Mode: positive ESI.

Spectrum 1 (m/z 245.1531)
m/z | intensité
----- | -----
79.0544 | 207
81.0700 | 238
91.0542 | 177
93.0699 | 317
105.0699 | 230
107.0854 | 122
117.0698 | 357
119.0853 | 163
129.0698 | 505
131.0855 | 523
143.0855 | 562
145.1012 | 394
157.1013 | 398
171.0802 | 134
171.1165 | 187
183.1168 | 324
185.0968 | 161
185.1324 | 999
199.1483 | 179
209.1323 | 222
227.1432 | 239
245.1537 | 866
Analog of Dehydrocostus lactone (C=C1C(=O)OC2C1CCC(=C)C1CCC(=C)C12); mass difference +14.0157, +CH2. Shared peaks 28, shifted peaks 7. Ion C16H21O2+, neutral C16H20O2. Probably one more CH2 (methylated form or homolog); the site is not known. Treat the relationship as a lead only. Elutes at 3.5 min.
Annotated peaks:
- 245.1537 precursor
- 227.1432 C16H19O+ loss of H2O
- 209.1323 C16H17+ loss of 2 H2O
- 199.1483 C15H19+ loss of CH2O2
- 185.1324 C14H17+ loss of C2H4O2
- 185.0968 C13H13O+ loss of C3H8O
- 183.1168 C14H15+ loss of C2H6O2
- 171.1165 C13H15+ loss of C3H6O2
- 171.0802 C12H11O+ loss of C4H10O
- 157.1013 C12H13+ loss of C4H8O2
- 145.1012 C11H13+
- 143.0855 C11H11+
- 131.0855 C10H11+
- 129.0698 C10H9+
- 119.0853 C9H11+
- 117.0698 C9H9+
- 107.0854 C8H11+
- 105.0699 C8H9+
- 93.0699 C7H9+
- 91.0542 C7H7+
- 81.0700 C6H9+
- 79.0544 C6H7+

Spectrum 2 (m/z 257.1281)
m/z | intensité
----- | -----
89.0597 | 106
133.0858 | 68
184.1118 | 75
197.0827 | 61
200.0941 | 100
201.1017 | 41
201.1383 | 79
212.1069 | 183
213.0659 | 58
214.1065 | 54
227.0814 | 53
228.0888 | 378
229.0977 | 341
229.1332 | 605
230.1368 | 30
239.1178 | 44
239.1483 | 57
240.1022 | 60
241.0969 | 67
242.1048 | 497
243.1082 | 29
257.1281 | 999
The ion is C15H17N2O2+. Elutes at 3.0 min.
Annotated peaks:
- 257.1281 precursor
- 242.1048 C14H14N2O2+•
- 241.0969 C14H13N2O2+ loss of CH4
- 240.1022 C15H14NO2+ loss of NH3
- 239.1178 C15H15N2O+ loss of H2O
- 229.1332 C14H17N2O+ loss of CO
- 229.0977 C13H13N2O2+ loss of C2H4
- 228.0888 C13H12N2O2+•
- 227.0814 C13H11N2O2+ loss of C2H6
- 213.0659 C12H9N2O2+ loss of C3H8
- 212.1069 C14H14NO+ loss of CH3NO
- 201.1383 C13H17N2+ loss of C2O2
- 201.1017 C12H13N2O+ loss of C3H4O
- 200.0941 C12H12N2O+•
- 197.0827 C13H11NO+•
- 184.1118 C13H14N+ loss of C2H3NO2

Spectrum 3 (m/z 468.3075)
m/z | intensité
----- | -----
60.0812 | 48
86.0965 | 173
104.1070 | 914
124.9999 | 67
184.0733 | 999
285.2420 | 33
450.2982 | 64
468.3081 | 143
LPC 14:0, C22H46NO7P, [M+H]+; lysophosphatidylcholine by its class-specific fragments. Elutes at 3.9 min.
Annotated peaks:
- 468.3081 precursor
- 450.2982 C22H45NO6P+ loss of H2O
- 184.0733 C5H15NO4P+
- 124.9999 C2H6O4P+
- 104.1070 C5H14NO+
- 86.0965 C5H12N+
- 60.0812 C3H10N+

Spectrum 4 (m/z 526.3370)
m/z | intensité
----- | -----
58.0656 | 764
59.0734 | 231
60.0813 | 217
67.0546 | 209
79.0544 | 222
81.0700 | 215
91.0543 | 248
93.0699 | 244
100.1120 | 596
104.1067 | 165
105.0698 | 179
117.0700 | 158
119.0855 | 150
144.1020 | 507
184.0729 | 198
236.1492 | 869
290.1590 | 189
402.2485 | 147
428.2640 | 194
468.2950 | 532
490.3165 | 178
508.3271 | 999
Ion C28H48NO8+, likely [M+H]+ of C28H47NO8; structure open. Elutes at 3.0 min.
Annotated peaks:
- 508.3271 C28H46NO7+ loss of H2O
- 490.3165 C28H44NO6+ loss of 2 H2O
- 468.2950 C25H42NO7+ loss of C3H6O
- 428.2640 C22H38NO7+ loss of C6H10O
- 402.2485 C20H36NO7+
- 290.1590 C13H24NO6+
- 236.1492 C10H22NO5+
- 184.0729 C9H12O4+•
- 144.1020 C7H14NO2+
- 119.0855 C9H11+
- 117.0700 C9H9+
- 105.0698 C8H9+
- 104.1067 C5H14NO+
- 100.1120 C6H14N+
- 93.0699 C7H9+
- 91.0543 C7H7+
- 81.0700 C6H9+
- 79.0544 C6H7+
- 67.0546 C5H7+
- 60.0813 C3H10N+
- 58.0656 C3H8N+

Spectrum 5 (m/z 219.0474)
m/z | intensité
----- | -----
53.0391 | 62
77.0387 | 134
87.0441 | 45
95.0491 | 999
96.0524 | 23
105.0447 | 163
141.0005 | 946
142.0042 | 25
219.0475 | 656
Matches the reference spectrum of Diphenylsulfone. Formula C12H10O2S, ion [M+H]+, structure O=S(=O)(c1ccccc1)c1ccccc1. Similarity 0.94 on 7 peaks. Elutes at 3.4 min.
Annotated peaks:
- 219.0475 precursor
- 141.0005 C6H5O2S+ (*S(=O)(=O)c1ccccc1)
- 95.0491 C6H7O+
- 77.0387 C6H5+ phenyl
- 53.0391 C4H5+

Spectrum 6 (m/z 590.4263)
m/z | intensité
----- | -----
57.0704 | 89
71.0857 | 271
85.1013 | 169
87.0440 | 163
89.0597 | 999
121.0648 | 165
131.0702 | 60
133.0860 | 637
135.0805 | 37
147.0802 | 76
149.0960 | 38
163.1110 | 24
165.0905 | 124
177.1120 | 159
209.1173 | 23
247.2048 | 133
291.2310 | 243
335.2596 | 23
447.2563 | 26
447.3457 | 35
Ion C31H60NO9+, likely [M+NH4]+ of C31H56O9; structure open. Class: Phenol ethers. Elutes at 4.8 min.
Annotated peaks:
- 291.2310 C19H31O2+
- 247.2048 C17H27O+
- 165.0905 C10H13O2+
- 147.0802 C10H11O+
- 131.0702 C6H11O3+
- 121.0648 C8H9O+
- 87.0440 C4H7O2+
- 85.1013 C6H13+
- 71.0857 C5H11+
- 57.0704 C4H9+
Ranked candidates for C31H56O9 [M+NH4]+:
- 0.42 CCCCCCCCCc1ccc(OCCOCCOCCOCCOCCOCCOCCOCCO)cc1
- 0.07 CCCCCCC(C)(C)c1ccc(OCCOCCOCCOCCOCCOCCOCCOCCO)cc1
- 0.03 CCC(C)CCC(CC)c1ccc(OCCOCCOCCOCCOCCOCCOCCOCCO)cc1
- 0.48 not listed

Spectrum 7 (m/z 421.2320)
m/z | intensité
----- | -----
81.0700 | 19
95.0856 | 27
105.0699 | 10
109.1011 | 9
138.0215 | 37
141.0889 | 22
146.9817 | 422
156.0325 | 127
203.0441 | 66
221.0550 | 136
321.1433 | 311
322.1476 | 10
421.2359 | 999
Neutral formula C18H39O7P ([M+Na]+); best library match Tri(butoxyethyl)phosphate, SMILES CCCCOCCOP(=O)(OCCOCCCC)OCCOCCCC. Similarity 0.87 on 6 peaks. Elutes at 4.6 min.
Annotated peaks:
- 421.2359 precursor
- 321.1433 C12H27NaO6P+
- 221.0550 C6H15NaO5P+
- 203.0441 C6H13NaO4P+
- 146.9817 C2H5NaO4P+
- 141.0889 C6H14NaO2+

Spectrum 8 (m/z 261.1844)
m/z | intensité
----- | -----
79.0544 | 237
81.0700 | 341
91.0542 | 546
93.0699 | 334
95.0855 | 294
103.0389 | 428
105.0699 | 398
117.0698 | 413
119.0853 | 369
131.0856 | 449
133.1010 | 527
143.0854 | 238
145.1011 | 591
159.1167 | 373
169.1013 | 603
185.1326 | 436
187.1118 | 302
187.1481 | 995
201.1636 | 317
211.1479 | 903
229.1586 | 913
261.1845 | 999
The ion is C17H25O2+. Elutes at 4.2 min.
Annotated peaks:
- 261.1845 precursor
- 229.1586 C16H21O+ loss of CH4O
- 211.1479 C16H19+ loss of CH6O2
- 201.1636 C15H21+ loss of C2H4O2
- 187.1481 C14H19+ loss of C3H6O2
- 187.1118 C13H15O+ loss of C4H10O
- 185.1326 C14H17+ loss of C3H8O2
- 159.1167 C12H15+
- 145.1011 C11H13+
- 143.0854 C11H11+
- 131.0856 C10H11+
- 119.0853 C9H11+
- 117.0698 C9H9+
- 105.0699 C8H9+
- 95.0855 C7H11+
- 93.0699 C7H9+
- 91.0542 C7H7+
- 81.0700 C6H9+
- 79.0544 C6H7+

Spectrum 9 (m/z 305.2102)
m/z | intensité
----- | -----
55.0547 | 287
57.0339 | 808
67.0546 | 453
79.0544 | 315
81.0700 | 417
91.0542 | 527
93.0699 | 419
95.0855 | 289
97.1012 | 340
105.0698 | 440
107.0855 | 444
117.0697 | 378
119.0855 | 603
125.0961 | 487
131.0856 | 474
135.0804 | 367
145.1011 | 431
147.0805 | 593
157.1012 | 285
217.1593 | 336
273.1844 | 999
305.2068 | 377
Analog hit: FA 18:3;O2 | [M+H-H2O]+ | delta +12.0000 | +C. (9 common, 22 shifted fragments) That gives C19H29O3+. The link is tentative. Elutes at 4.0 min.
Annotated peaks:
- 157.1012 C12H13+
- 147.0805 C10H11O+
- 145.1011 C11H13+
- 135.0804 C9H11O+
- 131.0856 C10H11+
- 125.0961 C8H13O+
- 119.0855 C9H11+
- 117.0697 C9H9+
- 107.0855 C8H11+
- 105.0698 C8H9+
- 97.1012 C7H13+
- 95.0855 C7H11+
- 93.0699 C7H9+
- 91.0542 C7H7+
- 81.0700 C6H9+
- 79.0544 C6H7+
- 67.0546 C5H7+
- 57.0339 C3H5O+
- 55.0547 C4H7+

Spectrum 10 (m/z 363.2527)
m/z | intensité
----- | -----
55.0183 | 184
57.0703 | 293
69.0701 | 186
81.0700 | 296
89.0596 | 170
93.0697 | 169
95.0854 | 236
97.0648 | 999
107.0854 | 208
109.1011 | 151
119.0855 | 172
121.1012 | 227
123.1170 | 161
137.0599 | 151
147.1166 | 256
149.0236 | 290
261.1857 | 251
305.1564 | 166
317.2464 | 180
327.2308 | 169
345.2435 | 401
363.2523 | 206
The ion is C22H35O4+. Elutes at 4.2 min.
Annotated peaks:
- 363.2523 precursor
- 345.2435 C22H33O3+ loss of H2O
- 327.2308 C22H31O2+ loss of 2 H2O
- 317.2464 C21H33O2+ loss of CH2O2
- 261.1857 C17H25O2+
- 149.0236 C8H5O3+
- 147.1166 C11H15+
- 137.0599 C8H9O2+
- 123.1170 C9H15+
- 121.1012 C9H13+
- 119.0855 C9H11+
- 109.1011 C8H13+
- 107.0854 C8H11+
- 97.0648 C6H9O+
- 95.0854 C7H11+
- 93.0697 C7H9+
- 81.0700 C6H9+
- 69.0701 C5H9+
- 57.0703 C4H9+
- 55.0183 C3H3O+

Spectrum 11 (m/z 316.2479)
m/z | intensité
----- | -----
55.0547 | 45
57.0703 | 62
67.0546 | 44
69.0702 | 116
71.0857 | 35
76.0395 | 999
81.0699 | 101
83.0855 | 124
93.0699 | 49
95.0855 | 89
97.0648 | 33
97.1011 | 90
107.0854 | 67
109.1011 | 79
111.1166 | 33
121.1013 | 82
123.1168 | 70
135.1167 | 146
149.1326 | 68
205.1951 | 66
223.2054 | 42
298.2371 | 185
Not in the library, but it fragments like 3-hydroxyhexadecanoyl glycine (CCCCCCCCCCCCCC(O)CC(=O)NCC(=O)O) offset by -14.0157 = -CH2. (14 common, 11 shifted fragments) That gives C17H33NO4 ([M+H]+). Reads as one CH2 fewer (demethylated form or lower homolog). Elutes at 4.2 min.
Annotated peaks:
- 298.2371 C17H32NO3+ loss of H2O
- 223.2054 C15H27O+ loss of C2H7NO3
- 205.1951 C15H25+
- 149.1326 C11H17+
- 135.1167 C10H15+
- 123.1168 C9H15+
- 121.1013 C9H13+
- 111.1166 C8H15+
- 109.1011 C8H13+
- 107.0854 C8H11+
- 97.1011 C7H13+
- 97.0648 C6H9O+
- 95.0855 C7H11+
- 93.0699 C7H9+
- 83.0855 C6H11+
- 81.0699 C6H9+
- 76.0395 C2H6NO2+
- 71.0857 C5H11+
- 69.0702 C5H9+
- 67.0546 C5H7+
- 57.0703 C4H9+
- 55.0547 C4H7+

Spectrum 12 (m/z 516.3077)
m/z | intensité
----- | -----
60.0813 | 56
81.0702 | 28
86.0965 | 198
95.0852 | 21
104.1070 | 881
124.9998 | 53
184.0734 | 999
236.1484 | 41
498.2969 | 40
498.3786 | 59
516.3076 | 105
Lipid: LPC 18:4 (C26H46NO7P, [M+H]+). Elutes at 3.8 min.
Annotated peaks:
- 516.3076 precursor
- 498.2969 C26H45NO6P+ loss of H2O
- 184.0734 C5H15NO4P+
- 124.9998 C2H6O4P+
- 104.1070 C5H14NO+
- 86.0965 C5H12N+
- 60.0813 C3H10N+

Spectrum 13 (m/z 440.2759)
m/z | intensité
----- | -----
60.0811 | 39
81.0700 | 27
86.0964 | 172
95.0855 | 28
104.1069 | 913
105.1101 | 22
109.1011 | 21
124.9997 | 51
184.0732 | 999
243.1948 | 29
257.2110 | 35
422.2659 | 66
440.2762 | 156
Lipid: LPC 12:0 (C20H42NO7P, [M+H]+). Elutes at 3.5 min.
Annotated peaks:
- 440.2762 precursor
- 422.2659 C20H41NO6P+ loss of H2O
- 184.0732 C5H15NO4P+
- 124.9997 C2H6O4P+
- 104.1069 C5H14NO+
- 86.0964 C5H12N+

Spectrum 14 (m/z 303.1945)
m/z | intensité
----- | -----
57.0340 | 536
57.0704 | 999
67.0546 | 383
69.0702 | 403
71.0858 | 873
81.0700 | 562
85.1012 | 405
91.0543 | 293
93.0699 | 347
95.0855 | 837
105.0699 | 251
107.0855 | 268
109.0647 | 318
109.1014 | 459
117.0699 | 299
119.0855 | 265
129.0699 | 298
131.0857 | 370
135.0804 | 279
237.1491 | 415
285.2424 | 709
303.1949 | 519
Ion formula probably C19H27O3+. Elutes at 3.8 min.
Annotated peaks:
- 303.1949 precursor
- 237.1491 C14H21O3+ loss of C5H6
- 135.0804 C9H11O+
- 131.0857 C10H11+
- 129.0699 C10H9+
- 119.0855 C9H11+
- 117.0699 C9H9+
- 109.1014 C8H13+
- 109.0647 C7H9O+
- 107.0855 C8H11+
- 105.0699 C8H9+
- 95.0855 C7H11+
- 93.0699 C7H9+
- 91.0543 C7H7+
- 85.1012 C6H13+
- 81.0700 C6H9+
- 71.0858 C5H11+
- 69.0702 C5H9+
- 67.0546 C5H7+
- 57.0704 C4H9+
- 57.0340 C3H5O+

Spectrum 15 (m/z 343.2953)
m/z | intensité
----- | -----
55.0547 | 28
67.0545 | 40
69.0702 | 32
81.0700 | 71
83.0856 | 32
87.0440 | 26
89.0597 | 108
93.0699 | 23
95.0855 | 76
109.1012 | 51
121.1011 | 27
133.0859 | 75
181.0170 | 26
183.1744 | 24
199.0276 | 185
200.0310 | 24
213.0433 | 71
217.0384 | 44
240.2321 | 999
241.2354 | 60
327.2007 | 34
The ion is C19H39N2O3+. Class: Carboxylic acids and derivatives. Elutes at 3.4 min.
Annotated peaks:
- 240.2321 C15H30NO+
- 109.1012 C8H13+
- 95.0855 C7H11+
- 81.0700 C6H9+
- 67.0545 C5H7+

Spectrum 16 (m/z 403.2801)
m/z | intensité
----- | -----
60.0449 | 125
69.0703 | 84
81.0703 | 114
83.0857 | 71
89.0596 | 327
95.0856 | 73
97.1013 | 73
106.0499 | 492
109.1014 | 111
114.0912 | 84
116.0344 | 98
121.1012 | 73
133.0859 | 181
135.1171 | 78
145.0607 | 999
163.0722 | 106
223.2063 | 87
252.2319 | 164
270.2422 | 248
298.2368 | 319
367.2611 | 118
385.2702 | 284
Ion C20H39N2O6+, likely [M+H]+ of C20H38N2O6; structure open. Elutes at 3.9 min.
Annotated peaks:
- 385.2702 C20H37N2O5+ loss of H2O
- 298.2368 C17H32NO3+
- 270.2422 C16H32NO2+
- 252.2319 C16H30NO+
- 223.2063 C15H27O+
- 163.0722 C5H11N2O4+
- 145.0607 C5H9N2O3+
- 135.1171 C10H15+
- 121.1012 C9H13+
- 116.0344 C4H6NO3+
- 114.0912 C6H12NO+
- 109.1014 C8H13+
- 106.0499 C3H8NO3+
- 97.1013 C7H13+
- 95.0856 C7H11+
- 89.0596 C4H9O2+
- 83.0857 C6H11+
- 81.0703 C6H9+
- 69.0703 C5H9+
- 60.0449 C2H6NO+
Ranked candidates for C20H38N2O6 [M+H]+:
- 0.06 CCCCCCCCCCCCC(O)CC(=O)NCC(=O)NC(CO)C(=O)O (in silico)
- 0.05 CC(C)CCCCCCCCCC(O)CC(=O)NCC(=O)NC(CO)C(=O)O (in silico)
- 0.89 not listed

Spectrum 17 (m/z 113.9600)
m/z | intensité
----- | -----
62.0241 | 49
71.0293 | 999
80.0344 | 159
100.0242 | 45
No confident match or formula. Elutes at 4.4 min.

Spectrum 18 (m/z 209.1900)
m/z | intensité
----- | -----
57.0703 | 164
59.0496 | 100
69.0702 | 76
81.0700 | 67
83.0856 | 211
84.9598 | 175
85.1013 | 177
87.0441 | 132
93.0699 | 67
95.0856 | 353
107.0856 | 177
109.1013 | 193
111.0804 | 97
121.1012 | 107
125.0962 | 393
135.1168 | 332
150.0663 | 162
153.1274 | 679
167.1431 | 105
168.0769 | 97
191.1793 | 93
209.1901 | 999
The ion is C14H25O+. Elutes at 3.8 min.
Annotated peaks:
- 209.1901 precursor
- 191.1793 C14H23+ loss of H2O
- 167.1431 C11H19O+ loss of C3H6
- 153.1274 C10H17O+ loss of C4H8
- 135.1168 C10H15+ loss of C4H10O
- 125.0962 C8H13O+ loss of C6H12
- 121.1012 C9H13+ loss of C5H12O
- 111.0804 C7H11O+ loss of C7H14
- 109.1013 C8H13+
- 107.0856 C8H11+
- 95.0856 C7H11+
- 93.0699 C7H9+
- 85.1013 C6H13+
- 83.0856 C6H11+
- 81.0700 C6H9+
- 69.0702 C5H9+
- 59.0496 C3H7O+
- 57.0703 C4H9+
Ranked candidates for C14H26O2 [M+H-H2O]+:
- 0.30 2,4,7,9-Tetramethyl-5-decyne-4,7-diol, CC(C)CC(C)(O)C#CC(C)(O)CC(C)C
- 0.70 not listed

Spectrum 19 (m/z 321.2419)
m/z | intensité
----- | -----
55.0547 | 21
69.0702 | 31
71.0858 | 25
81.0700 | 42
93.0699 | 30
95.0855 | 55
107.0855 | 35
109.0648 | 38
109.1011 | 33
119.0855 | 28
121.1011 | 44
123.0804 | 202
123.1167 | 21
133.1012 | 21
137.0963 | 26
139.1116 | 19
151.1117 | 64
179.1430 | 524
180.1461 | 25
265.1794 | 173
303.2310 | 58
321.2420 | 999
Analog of FA 18:3;O; mass difference +26.0157, +C2H2. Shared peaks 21, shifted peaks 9. Ion C20H33O3+, neutral C20H32O3. The link is tentative. Elutes at 4.4 min.
Annotated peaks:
- 321.2420 precursor
- 303.2310 C20H31O2+ loss of H2O
- 179.1430 C12H19O+
- 151.1117 C10H15O+
- 137.0963 C9H13O+
- 123.1167 C9H15+
- 123.0804 C8H11O+
- 121.1011 C9H13+
- 119.0855 C9H11+
- 109.1011 C8H13+
- 109.0648 C7H9O+
- 107.0855 C8H11+
- 95.0855 C7H11+
- 93.0699 C7H9+
- 81.0700 C6H9+
- 71.0858 C5H11+
- 69.0702 C5H9+
- 55.0547 C4H7+

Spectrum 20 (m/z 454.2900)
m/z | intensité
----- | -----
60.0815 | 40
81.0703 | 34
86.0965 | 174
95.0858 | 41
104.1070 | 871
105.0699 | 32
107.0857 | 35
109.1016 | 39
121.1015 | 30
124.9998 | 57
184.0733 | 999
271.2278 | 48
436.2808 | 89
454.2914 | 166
[M+H]+ of LPC 13:0, C21H44NO7P (rule-based lipid annotation). The spectrum gives chain length, not branching or attachment site. Elutes at 3.7 min.
Annotated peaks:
- 454.2914 precursor
- 436.2808 C21H43NO6P+ loss of H2O
- 271.2278 C16H31O3+
- 184.0733 C5H15NO4P+
- 124.9998 C2H6O4P+
- 104.1070 C5H14NO+
- 95.0858 C7H11+
- 86.0965 C5H12N+
- 60.0815 C3H10N+

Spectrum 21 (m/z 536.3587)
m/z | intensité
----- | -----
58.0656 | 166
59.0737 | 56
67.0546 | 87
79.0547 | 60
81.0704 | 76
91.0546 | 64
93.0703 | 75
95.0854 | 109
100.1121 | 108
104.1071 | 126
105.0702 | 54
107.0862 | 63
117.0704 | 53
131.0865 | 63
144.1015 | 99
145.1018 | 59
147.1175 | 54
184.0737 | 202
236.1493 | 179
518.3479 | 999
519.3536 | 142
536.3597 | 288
Ion C30H50NO7+, likely [M+H]+ of C30H49NO7; structure open. Elutes at 3.6 min.
Annotated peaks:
- 536.3597 precursor
- 518.3479 C30H48NO6+ loss of H2O
- 236.1493 C10H22NO5+
- 184.0737 C9H12O4+•
- 147.1175 C11H15+
- 145.1018 C11H13+
- 144.1015 C7H14NO2+
- 131.0865 C10H11+
- 117.0704 C9H9+
- 107.0862 C8H11+
- 105.0702 C8H9+
- 104.1071 C5H14NO+
- 100.1121 C6H14N+
- 95.0854 C7H11+
- 93.0703 C7H9+
- 91.0546 C7H7+
- 81.0704 C6H9+
- 79.0547 C6H7+
- 67.0546 C5H7+
- 58.0656 C3H8N+

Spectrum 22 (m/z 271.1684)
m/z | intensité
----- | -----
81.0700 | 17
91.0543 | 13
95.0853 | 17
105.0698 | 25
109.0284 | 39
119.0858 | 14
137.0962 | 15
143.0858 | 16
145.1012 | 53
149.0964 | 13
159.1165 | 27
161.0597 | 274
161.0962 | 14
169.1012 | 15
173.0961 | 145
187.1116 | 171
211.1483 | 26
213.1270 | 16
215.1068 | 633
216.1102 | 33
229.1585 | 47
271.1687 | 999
The ion is C18H23O2+. Elutes at 3.3 min.
Annotated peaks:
- 271.1687 precursor
- 229.1585 C16H21O+ loss of C2H2O
- 215.1068 C14H15O2+ loss of C4H8
- 211.1483 C16H19+ loss of C2H4O2
- 187.1116 C13H15O+ loss of C5H8O
- 173.0961 C12H13O+ loss of C6H10O
- 161.0597 C10H9O2+
- 159.1165 C12H15+
- 145.1012 C11H13+
- 109.0284 C6H5O2+

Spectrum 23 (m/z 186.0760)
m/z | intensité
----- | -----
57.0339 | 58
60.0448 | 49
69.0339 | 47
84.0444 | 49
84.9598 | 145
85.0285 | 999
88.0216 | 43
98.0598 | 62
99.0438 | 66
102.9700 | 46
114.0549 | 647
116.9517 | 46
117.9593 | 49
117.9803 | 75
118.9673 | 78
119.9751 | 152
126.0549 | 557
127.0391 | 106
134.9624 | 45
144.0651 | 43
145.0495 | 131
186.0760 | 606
Formula C8H11NO4 ([M+H]+), rings plus double bonds: 4. No structure assigned. Elutes at 4.2 min.
Annotated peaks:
- 186.0760 precursor
- 145.0495 C6H9O4+ loss of C2H3N
- 144.0651 C6H10NO3+ loss of C2H2O
- 127.0391 C6H7O3+ loss of C2H5NO
- 126.0549 C6H8NO2+ loss of C2H4O2
- 114.0549 C5H8NO2+ loss of C3H4O2
- 99.0438 C5H7O2+ loss of C3H5NO2
- 98.0598 C5H8NO+ loss of C3H4O3
- 85.0285 C4H5O2+
- 84.0444 C4H6NO+
- 69.0339 C4H5O+
- 60.0448 C2H6NO+
- 57.0339 C3H5O+

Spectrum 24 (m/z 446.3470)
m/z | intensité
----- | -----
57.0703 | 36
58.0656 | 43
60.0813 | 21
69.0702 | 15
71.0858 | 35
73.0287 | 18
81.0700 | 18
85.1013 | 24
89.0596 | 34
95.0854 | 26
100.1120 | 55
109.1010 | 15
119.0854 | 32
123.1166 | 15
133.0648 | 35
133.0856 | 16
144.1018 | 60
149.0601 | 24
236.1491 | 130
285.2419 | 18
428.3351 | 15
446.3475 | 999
LDGTS 14:0, C24H47NO6, [M+H]+; lyso-DGTS or lyso-DGTA betaine lipid by its class-specific fragments. The spectrum gives chain length, not branching or attachment site. Elutes at 4.0 min.
Annotated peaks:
- 446.3475 precursor
- 428.3351 C24H46NO5+ loss of H2O
- 285.2419 C17H33O3+
- 236.1491 C10H22NO5+
- 149.0601 C9H9O2+
- 144.1018 C7H14NO2+
- 133.0648 C9H9O+
- 123.1166 C9H15+
- 119.0854 C9H11+
- 109.1010 C8H13+
- 100.1120 C6H14N+
- 95.0854 C7H11+
- 85.1013 C6H13+
- 81.0700 C6H9+
- 73.0287 C3H5O2+
- 71.0858 C5H11+
- 69.0702 C5H9+
- 58.0656 C3H8N+
- 57.0703 C4H9+

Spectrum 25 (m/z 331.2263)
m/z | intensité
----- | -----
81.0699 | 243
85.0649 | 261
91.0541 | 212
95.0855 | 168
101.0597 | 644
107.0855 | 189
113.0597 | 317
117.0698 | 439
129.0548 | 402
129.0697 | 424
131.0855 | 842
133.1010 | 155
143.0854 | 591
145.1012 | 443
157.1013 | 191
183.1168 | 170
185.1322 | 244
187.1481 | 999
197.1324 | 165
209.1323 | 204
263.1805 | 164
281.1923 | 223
The ion is C21H31O3+. Elutes at 3.9 min.
Annotated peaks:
- 263.1805 C20H23+ loss of CH8O3
- 197.1324 C15H17+
- 187.1481 C14H19+
- 185.1322 C14H17+
- 183.1168 C14H15+
- 157.1013 C12H13+
- 145.1012 C11H13+
- 143.0854 C11H11+
- 131.0855 C10H11+
- 129.0697 C10H9+
- 129.0548 C6H9O3+
- 117.0698 C9H9+
- 113.0597 C6H9O2+
- 107.0855 C8H11+
- 101.0597 C5H9O2+
- 95.0855 C7H11+
- 91.0541 C7H7+
- 85.0649 C5H9O+
- 81.0699 C6H9+

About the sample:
Source given for the study: environmental samples
Mass spectrometer: Q Exactive
Study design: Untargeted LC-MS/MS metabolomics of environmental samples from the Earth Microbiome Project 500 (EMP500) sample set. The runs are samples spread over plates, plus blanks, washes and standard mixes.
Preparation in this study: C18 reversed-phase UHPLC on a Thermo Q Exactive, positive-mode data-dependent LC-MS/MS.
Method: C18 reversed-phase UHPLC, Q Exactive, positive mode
Study: EMP 500 Metabolomics
Keywords: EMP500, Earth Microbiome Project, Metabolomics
